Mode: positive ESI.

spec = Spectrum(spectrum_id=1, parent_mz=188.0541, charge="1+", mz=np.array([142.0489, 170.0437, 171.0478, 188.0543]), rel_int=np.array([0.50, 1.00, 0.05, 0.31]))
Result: Ion formula C7H10NO5+; adduct and structure open. Confidence 1.00. Eluted at 0.4 min.
Peak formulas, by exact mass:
  142.0489 = C6H8NO3+
  170.0437 = C7H8NO4+
  188.0543 = precursor

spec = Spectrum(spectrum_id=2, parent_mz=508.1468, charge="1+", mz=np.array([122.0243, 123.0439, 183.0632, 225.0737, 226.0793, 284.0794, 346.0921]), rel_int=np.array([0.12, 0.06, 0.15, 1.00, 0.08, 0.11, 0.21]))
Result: Ion C20H30NO12S+, likely [M+H]+ of C20H29NO12S; structure open. Confidence 0.93. Eluted at 0.9 min.
Candidates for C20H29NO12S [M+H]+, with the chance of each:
  COc1cc(C(CC(=O)O)SCC(N)C(=O)OC2OC(CO)C(O)C(O)C2O)cc(OC)c1O (in silico) (0.11)
  COc1cc(C(CC(=O)OC2OC(CO)C(O)C(O)C2O)SCC(N)C(=O)O)cc(OC)c1O (in silico) (0.03)
  not listed (0.86)
Peak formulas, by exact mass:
  183.0632 = C9H11O4+
  225.0737 = C11H13O5+
  346.0921 = C14H20NO7S+

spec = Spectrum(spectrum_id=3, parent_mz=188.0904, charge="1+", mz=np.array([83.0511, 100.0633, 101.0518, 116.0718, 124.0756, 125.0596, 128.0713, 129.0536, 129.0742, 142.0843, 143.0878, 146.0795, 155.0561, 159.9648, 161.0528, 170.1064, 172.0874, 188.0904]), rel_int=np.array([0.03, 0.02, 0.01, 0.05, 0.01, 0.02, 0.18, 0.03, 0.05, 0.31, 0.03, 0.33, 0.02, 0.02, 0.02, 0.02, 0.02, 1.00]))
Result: Ion C8H14NO4+, likely [M+H]+ of C8H13NO4; structure open. Confidence 0.98. Eluted at 0.4 min.
Peak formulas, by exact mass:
  129.0536 = C6H9O3+
  142.0843 = C7H12NO2+
  146.0795 = C6H12NO3+
  188.0904 = precursor

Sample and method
Sample origin: Citrus sinensis
Instrument: maXis 4G
Preparation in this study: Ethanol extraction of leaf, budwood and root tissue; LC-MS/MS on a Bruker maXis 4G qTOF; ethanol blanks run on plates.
Material: Leaf
Health: Sick
Strain: Parson Brown scion
Genotype: rootstock Sour Orange
Extract: ethanol
Disease rating: 3
Setting: orchard grove
Data set: UCR citrus survivor study orchard samples 2016 2017
Tags: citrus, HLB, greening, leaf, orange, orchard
